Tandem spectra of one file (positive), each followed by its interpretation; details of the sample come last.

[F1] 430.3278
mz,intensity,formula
81.070,12,C6H9+
93.070,10,C7H9+
95.049,8,C6H7O+
95.086,13,C7H11+
99.044,9,C5H7O2+
105.070,7,C8H9+
107.086,11,C8H11+
109.065,8,C7H9O+
109.101,11,C8H13+
115.087,100,C5H11N2O+
116.071,34,C5H10NO2+
119.086,10,C9H11+
121.101,9,
123.080,7,
133.097,28,
172.108,14,C7H14N3O2+
412.212,22,
430.328,40,precursor
Assignment: Likely formula C22H43N3O5 ([M+H]+, ion C22H44N3O5+). It comes off at 8.8 min.
Candidates for C22H43N3O5 [M+H]+, with the chance of each: CCCCCCCCCCCCC(O)CC(=O)NCC(=O)NC(CCCN)C(=O)O (in silico): 0.12 | not listed: 0.88

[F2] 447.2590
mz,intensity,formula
83.049,6,C5H7O+
101.060,19,C5H9O2+
111.044,33,C6H7O2+
129.055,32,C6H9O3+
133.101,4,
147.065,21,C6H11O4+
179.107,5,C11H15O2+
197.117,6,C11H17O3+
215.128,100,C11H19O4+
301.201,18,C16H29O5+ loss of C6H10O4
429.249,36,C22H37O8+ loss of H2O
Assignment: Likely formula C22H38O9 ([M+H]+, ion C22H39O9+). It comes off at 8.9 min.
Candidates for C22H38O9 [M+H]+, with the chance of each: CC(C)(COCC(C)(C)COC(=O)CCCCC(=O)O)COC(=O)CCCCC(=O)O (in silico): 0.14 | CC(C)(CCOC(=O)CCCCC(=O)O)OCCC(C)(C)OC(=O)CCCCC(=O)O: 0.05 | not listed: 0.81

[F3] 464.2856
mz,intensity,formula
83.049,12,C5H7O+
101.060,20,C5H9O2+
111.044,27,C6H7O2+
129.055,25,C6H9O3+
147.065,17,C6H11O4+
179.107,4,C11H15O2+
197.117,5,C11H17O3+
215.128,100,C11H19O4+
301.201,22,C16H29O5+ loss of C6H13NO4
429.249,53,C22H37O8+ loss of H2O + NH3
Assignment: Likely formula C22H38O9 ([M+NH4]+, ion C22H42NO9+). Class: Carboxylic acids and derivatives. It comes off at 8.9 min.

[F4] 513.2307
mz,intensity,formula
81.070,7,C6H9+
93.070,7,C7H9+
95.049,6,C6H7O+
95.086,8,C7H11+
105.070,7,C8H9+
107.086,8,C8H11+
109.101,7,C8H13+
119.085,6,C9H11+
209.078,14,C9H14NaO4+
223.094,18,C10H16NaO4+
227.089,22,C9H16NaO5+
309.131,41,C14H22NaO6+
323.146,7,C15H24NaO6+ loss of C8H14O5
327.141,22,C14H24NaO7+ loss of C9H14O4
409.183,17,C19H30NaO8+ loss of C4H8O3
413.178,7,C18H30NaO9+ loss of C5H8O2
427.193,7,C19H32NaO9+ loss of C4H6O2
513.228,100,precursor
Assignment: Likely formula C23H38O11 ([M+Na]+, ion C23H38NaO11+). Class: Carboxylic acids and derivatives. Another ion of the same compound would help confirm this. It comes off at 9.0 min.

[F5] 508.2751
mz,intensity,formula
83.049,100,C5H7O+
87.044,14,C4H7O2+
95.086,5,C7H11+
101.060,39,C5H9O2+
105.055,4,C4H9O3+
155.070,13,C8H11O3+
169.086,19,C9H13O3+
173.081,9,C8H13O4+
183.102,14,C10H15O3+
187.097,5,C9H15O4+
191.091,6,C8H15O5+
201.112,6,C10H17O4+
273.133,7,C13H21O6+
291.144,6,C13H23O7+
Assignment: Likely formula C23H38O11 ([M+NH4]+, ion C23H42NO11+). It comes off at 9.1 min.

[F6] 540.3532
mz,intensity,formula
81.070,7,C6H9+
93.070,7,C7H9+
95.049,7,C6H7O+
95.086,7,C7H11+
107.085,9,C8H11+
109.065,7,C7H9O+
109.101,7,C8H13+
119.085,7,C9H11+
121.101,7,
144.102,8,C7H14NO2+
145.101,6,
236.149,37,C10H22NO5+
305.211,11,C19H29O3+
437.290,38,C25H41O6+ loss of C4H9NO2
453.285,82,C25H41O7+ loss of C4H9NO
481.279,100,C26H41O8+ loss of C3H9N
522.343,13,C29H48NO7+ loss of H2O
540.353,91,precursor
Assignment: Ion formula probably C29H50NO8+. It comes off at 9.1 min.

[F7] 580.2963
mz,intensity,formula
81.070,5,C6H9+
83.049,100,C5H7O+
87.044,21,C4H7O2+
95.085,5,C7H11+
101.060,33,C5H9O2+
105.054,5,C4H9O3+
107.085,5,C8H11+
109.028,5,C6H5O2+
121.101,5,
127.039,8,C6H7O3+
155.070,40,C8H11O3+
169.086,42,C9H13O3+
173.081,12,C8H13O4+
183.102,5,C10H15O3+
187.096,11,C9H15O4+
191.091,5,C8H15O5+
255.122,6,C13H19O5+
273.133,10,C13H21O6+
Assignment: Likely formula C26H42O13 ([M+NH4]+, ion C26H46NO13+). It comes off at 9.2 min.

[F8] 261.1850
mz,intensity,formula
81.070,37,C6H9+ loss of C11H16O2
93.070,29,C7H9+ loss of C10H16O2
95.086,34,C7H11+ loss of C10H14O2
105.070,66,C8H9+ loss of C9H16O2
107.086,35,C8H11+ loss of C9H14O2
109.101,28,C8H13+ loss of C9H12O2
119.085,68,C9H11+ loss of C8H14O2
121.101,38,
131.085,27,C10H11+ loss of C7H14O2
133.101,65,
145.101,51,
147.080,25,C10H11O+ loss of C7H14O
147.117,62,C11H15+ loss of C6H10O2
159.117,42,C12H15+ loss of C5H10O2
173.132,30,C13H17+ loss of C4H8O2
201.127,32,C14H17O+ loss of C3H8O
243.138,35,
261.185,100,precursor
Assignment: Composition C17H25O2+; not identified further. It comes off at 9.2 min.

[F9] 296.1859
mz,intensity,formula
81.070,8,C6H9+
95.049,20,C6H7O+
95.085,12,C7H11+
105.070,11,C8H9+ loss of C8H17NO4
107.085,17,C8H11+ loss of C8H15NO4
109.065,16,C7H9O+ loss of C9H17NO3
119.085,8,C9H11+ loss of C7H15NO4
131.085,8,C10H11+ loss of C6H15NO4
133.101,34,
135.080,42,
136.088,7,
137.096,10,C9H13O+ loss of C7H13NO3
143.086,14,C11H11+ loss of C5H15NO4
159.117,29,C12H15+ loss of C4H11NO4
161.096,100,C11H13O+ loss of C5H13NO3
177.127,12,C12H17O+ loss of C4H9NO3
201.127,10,C14H17O+ loss of C2H9NO3
219.138,55,C14H19O2+ loss of C2H7NO2
Assignment: Composition C16H26NO4+; not identified further. It comes off at 9.3 min.

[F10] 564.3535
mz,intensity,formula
81.070,15,C6H9+
82.065,15,C5H8N+
84.081,11,C5H10N+
93.070,13,C7H9+
95.049,13,C6H7O+
95.085,16,C7H11+
105.070,10,C8H9+
107.085,17,C8H11+
109.065,13,C7H9O+
109.101,12,C8H13+
119.085,11,C9H11+
121.101,10,
125.096,11,C8H13O+
133.101,12,
145.101,11,
156.102,35,C8H14NO2+
546.341,36,C31H48NO7+ loss of H2O
564.352,100,precursor
Assignment: Composition C31H50NO8+; not identified further. It comes off at 9.4 min.

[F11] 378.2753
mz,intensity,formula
99.080,2,C6H11O+
164.143,9,C11H18N+
206.166,10,
248.176,7,C14H22N3O+ loss of C7H14O2
259.206,3,C18H27O+ loss of C3H9N3O2
263.176,2,C15H23N2O2+ loss of C6H13NO
287.200,3,C19H27O2+ loss of C2H9N3O
304.228,2,C19H30NO2+ loss of C2H6N2O
319.227,23,C20H31O3+ loss of CH5N3
336.253,2,C20H34NO3+ loss of CH2N2
346.249,30,C20H32N3O2+ loss of CH4O
360.264,7,C21H34N3O2+ loss of H2O
378.275,100,precursor
Assignment: Likely formula C21H35N3O3 ([M+H]+, ion C21H36N3O3+). It comes off at 9.4 min.

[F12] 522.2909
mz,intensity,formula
83.049,100,C5H7O+
101.060,55,C5H9O2+
169.086,10,C9H13O3+
183.102,20,C10H15O3+
187.096,5,C9H15O4+
201.112,10,C10H17O4+
301.164,4,C15H25O6+
Assignment: Likely formula C24H40O11 ([M+NH4]+, ion C24H44NO11+). Class: Carboxylic acids and derivatives. It comes off at 9.4 min.

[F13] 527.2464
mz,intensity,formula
81.070,7,C6H9+
93.070,8,C7H9+
95.049,7,C6H7O+
95.085,9,C7H11+
105.070,8,C8H9+
107.085,9,C8H11+
109.101,6,C8H13+
119.086,7,C9H11+
145.101,7,
209.078,11,C9H14NaO4+
223.094,28,C10H16NaO4+
227.089,23,C9H16NaO5+
309.131,12,C14H22NaO6+
323.147,35,C15H24NaO6+
327.141,30,C14H24NaO7+
409.184,9,C19H30NaO8+ loss of C5H10O3
427.193,17,C19H32NaO9+ loss of C5H8O2
527.243,100,precursor
Assignment: Likely formula C24H40O11 ([M+Na]+, ion C24H40NaO11+). Another ion of the same compound would help confirm this. It comes off at 9.5 min.

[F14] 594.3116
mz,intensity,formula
83.049,100,C5H7O+
87.044,11,C4H7O2+
101.060,38,C5H9O2+
155.070,13,C8H11O3+
169.086,33,C9H13O3+
173.081,5,C8H13O4+
183.102,10,C10H15O3+
187.096,11,C9H15O4+
273.133,5,C13H21O6+
287.149,5,C14H23O6+
Assignment: Likely formula C27H44O13 ([M+NH4]+, ion C27H48NO13+). It comes off at 9.5 min.

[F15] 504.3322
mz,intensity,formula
81.070,12,C6H9+
93.070,10,C7H9+
95.086,10,C7H11+
97.065,23,C6H9O+
107.086,10,C8H11+
109.101,7,C8H13+
121.101,11,
126.091,33,C7H12NO+
131.086,7,C10H11+
133.101,8,
135.117,15,C10H15+
145.101,8,
149.132,11,C11H17+
159.117,8,C12H15+
215.180,20,C16H23+
233.190,17,C16H25O+
486.322,41,C29H44NO5+ loss of H2O
504.332,100,precursor
Assignment: Composition C29H46NO6+; not identified further. It comes off at 9.5 min.

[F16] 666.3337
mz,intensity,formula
83.049,100,C5H7O+
87.044,22,C4H7O2+
93.070,6,C7H9+
95.086,6,C7H11+
97.065,6,C6H9O+
101.060,25,C5H9O2+
109.028,7,C6H5O2+
127.039,7,C6H7O3+
155.070,70,C8H11O3+
169.086,44,C9H13O3+
173.081,16,C8H13O4+
183.102,6,C10H15O3+
187.097,10,C9H15O4+
191.091,6,C8H15O5+
255.122,9,C13H19O5+
259.117,10,C12H19O6+
273.133,11,C13H21O6+
359.170,6,C17H27O8+
Assignment: Likely formula C30H48O15 ([M+NH4]+, ion C30H52NO15+). It comes off at 9.6 min.

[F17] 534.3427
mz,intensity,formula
83.049,3,C5H7O+
97.065,22,C6H9O+
138.091,21,C8H12NO+
149.096,4,C10H13O+
156.102,36,C8H14NO2+
170.117,5,C9H16NO2+
252.160,3,C14H22NO3+
270.170,9,C14H24NO4+
498.321,14,C30H44NO5+ loss of 2 H2O
516.332,79,C30H46NO6+ loss of H2O
534.342,100,precursor
Assignment: Composition C30H48NO7+; not identified further. It comes off at 9.6 min.

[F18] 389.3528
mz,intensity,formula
81.070,34,C6H9+
85.076,16,C4H9N2+
93.070,17,C7H9+
95.086,38,C7H11+
100.076,51,C5H10NO+
105.070,11,C8H9+
107.086,22,C8H11+
109.101,31,C8H13+
117.102,98,C5H13N2O+
119.085,11,C9H11+
121.101,20,
123.117,14,C9H15+
133.101,12,
135.117,16,C10H15+
145.101,9,
149.132,15,C11H17+
185.165,55,C10H21N2O+
389.353,100,precursor
Assignment: Composition C25H45N2O+; not identified further. Class: Prenol lipids. It comes off at 9.6 min.

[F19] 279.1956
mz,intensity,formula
81.070,32,C6H9+ loss of C11H18O3
93.070,22,C7H9+ loss of C10H18O3
95.086,39,C7H11+ loss of C10H16O3
107.085,28,C8H11+ loss of C9H16O3
109.101,30,C8H13+ loss of C9H14O3
119.085,24,C9H11+ loss of C8H16O3
121.101,28,
133.101,20,
135.117,19,C10H15+ loss of C7H12O3
145.101,18,
147.117,23,C11H15+ loss of C6H12O3
159.117,21,C12H15+ loss of C5H12O3
219.138,17,
233.154,35,
247.133,21,
261.148,21,
261.185,36,C17H25O2+ loss of H2O
279.195,100,precursor
Assignment: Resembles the [M+H]+ spectrum of a known compound (CC1=C(CCC(C)CC(=O)O)C2(C)CCCC(C)(C)C2C(=O)C1, m/z 321.2424); the precursor differs by -C3H6. So [M+H]+ of C17H26O3. The scaffold is a hypothesis. It comes off at 9.6 min.

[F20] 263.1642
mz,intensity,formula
81.070,40,C6H9+ loss of C10H14O3
93.070,32,C7H9+ loss of C9H14O3
95.049,30,C6H7O+ loss of C10H16O2
95.085,43,C7H11+ loss of C9H12O3
105.070,31,C8H9+ loss of C8H14O3
107.086,47,C8H11+ loss of C8H12O3
109.065,36,C7H9O+ loss of C9H14O2
109.101,50,C8H13+ loss of C8H10O3
111.044,37,C6H7O2+ loss of C10H16O
119.085,39,C9H11+ loss of C7H12O3
121.101,35,
133.101,31,
137.096,36,C9H13O+ loss of C7H10O2
139.039,42,
147.117,30,C11H15+ loss of C5H8O3
231.138,28,
245.154,42,C16H21O2+ loss of H2O
263.164,100,precursor
Assignment: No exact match. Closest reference: Walleminone, C=C1CC(O)C(O)C(C)C(=O)CC2C1CC2(C)C ([M+H-H2O]+ 235.1693), shifted by +27.9949 (+CO). Ion formula C16H23O3+. The scaffold is a hypothesis. It comes off at 9.7 min.

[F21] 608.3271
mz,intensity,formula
83.049,100,C5H7O+
87.044,5,C4H7O2+
101.060,40,C5H9O2+
169.086,23,C9H13O3+
183.101,16,C10H15O3+
187.096,10,C9H15O4+
201.112,5,C10H17O4+
287.149,6,C14H23O6+
Assignment: Likely formula C28H46O13 ([M+NH4]+, ion C28H50NO13+). Class: Carboxylic acids and derivatives. It comes off at 9.7 min.

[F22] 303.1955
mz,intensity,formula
81.070,54,C6H9+
93.070,66,C7H9+
95.085,100,C7H11+
105.070,31,C8H9+ loss of C11H18O3
107.085,48,C8H11+ loss of C11H16O3
109.101,46,
119.085,40,C9H11+ loss of C10H16O3
121.101,53,
133.101,37,
135.080,51,
145.101,35,
147.117,34,C11H15+ loss of C8H12O3
159.117,32,C12H15+ loss of C7H12O3
161.096,56,C11H13O+ loss of C8H14O2
191.143,29,C13H19O+ loss of C6H8O2
285.184,39,
285.220,38,
303.194,83,precursor
Assignment: Level 3: related to the [M+H]+ ion of Eremofortin B, CC(C)=C1CC2(C)C(=CC1=O)C1OC1C(O)C2C, with +C4H6 (+54.0470 Da). Ion C19H27O3+, neutral C19H26O3. Treat the relationship as a lead only. It comes off at 9.7 min.

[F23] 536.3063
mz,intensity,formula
83.049,100,C5H7O+
101.060,60,C5H9O2+
183.101,24,C10H15O3+
201.112,13,C10H17O4+
301.164,5,C15H25O6+
Assignment: Likely formula C25H42O11 ([M+NH4]+, ion C25H46NO11+). It comes off at 9.7 min.

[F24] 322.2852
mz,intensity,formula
95.049,10,C6H7O+
99.080,22,C6H11O+
137.132,5,C10H17+ loss of C9H19N3O
165.127,6,C11H17O+ loss of C8H19N3
245.226,6,C18H29+ loss of CH7N3O
263.237,100,C18H31O+ loss of CH5N3
322.285,35,precursor
Assignment: Composition C19H36N3O+; not identified further. It comes off at 9.8 min.

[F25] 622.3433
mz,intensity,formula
81.034,20,C5H5O+
81.070,5,C6H9+
83.049,90,C5H7O+
95.086,7,C7H11+
97.028,6,C5H5O2+
101.060,40,C5H9O2+
103.039,10,C4H7O3+
109.028,100,C6H5O2+
121.101,7,
127.039,57,C6H7O3+
139.039,5,C7H7O3+
169.050,40,C8H9O4+
169.086,6,C9H13O3+
183.102,15,C10H15O3+
201.112,6,C10H17O4+
229.071,25,C10H13O6+
289.092,11,C12H17O8+
299.222,5,C17H31O4+
Assignment: Likely formula C29H48O13 ([M+NH4]+, ion C29H52NO13+). It comes off at 9.9 min.

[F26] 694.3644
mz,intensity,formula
83.049,100,C5H7O+
87.044,8,C4H7O2+
101.060,32,C5H9O2+
155.070,10,C8H11O3+
169.086,32,C9H13O3+
183.102,11,C10H15O3+
184.073,4,
187.096,9,C9H15O4+
269.138,4,C14H21O5+
273.133,5,C13H21O6+
287.149,4,C14H23O6+
Assignment: Likely formula C32H52O15 ([M+NH4]+, ion C32H56NO15+). It comes off at 9.9 min.

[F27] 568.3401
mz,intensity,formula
81.070,20,C6H9+
85.065,15,C5H9O+
86.096,16,C5H12N+
93.070,15,C7H9+
95.049,15,C6H7O+
95.085,18,C7H11+
97.065,14,C6H9O+
104.107,35,C5H14NO+
105.070,15,C8H9+
107.085,18,C8H11+
109.065,16,C7H9O+
109.101,16,C8H13+
119.086,16,C9H11+
121.101,15,
125.096,17,C8H13O+
133.101,15,
159.117,13,C12H15+
184.073,100,C5H15NO4P+
Assignment: Level 3: LPC 22:6 | C30H50NO7P | [M+H]+. Double-bond position and branching are not determined. It comes off at 10.0 min.

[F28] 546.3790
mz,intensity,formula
79.054,2,C6H7+
81.070,2,C6H9+
91.054,3,C7H7+
93.070,3,C7H9+
95.086,2,C7H11+
100.112,10,C6H14N+
105.070,2,C8H9+
107.085,1,C8H11+
109.101,1,C8H13+
119.085,2,C9H11+
131.086,1,C10H11+
144.102,6,C7H14NO2+
145.101,1,
162.112,4,C7H16NO3+
236.149,13,C10H22NO5+
336.165,2,
428.337,1,C24H46NO5+ loss of C8H6O
546.375,100,precursor
Assignment: lyso-DGTS or lyso-DGTA betaine lipid; LDGTS 22:6; C32H51NO6; [M+H]+. It comes off at 10.1 min.

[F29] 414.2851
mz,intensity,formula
81.070,5,C6H9+
83.049,5,C5H7O+
95.085,15,C7H11+
97.065,6,C6H9O+
107.085,7,C8H11+
109.101,6,C8H13+
125.060,26,C7H9O2+
125.096,5,C8H13O+
143.070,100,C7H11O3+
153.127,12,C10H17O+
181.122,47,C11H17O2+
199.133,26,C11H19O3+
217.143,8,C11H21O4+ loss of C11H19NO2
Assignment: Composition C22H40NO6+; not identified further. It comes off at 10.1 min.

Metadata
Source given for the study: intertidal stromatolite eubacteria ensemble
Mass spectrometer: Q Exactive
Preparation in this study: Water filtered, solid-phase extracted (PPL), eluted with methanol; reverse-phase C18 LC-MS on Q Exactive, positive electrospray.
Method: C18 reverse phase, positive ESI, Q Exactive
Site: S7
Material: pool water (dissolved organic matter)
Setting: stromatolite barrage pool
Study: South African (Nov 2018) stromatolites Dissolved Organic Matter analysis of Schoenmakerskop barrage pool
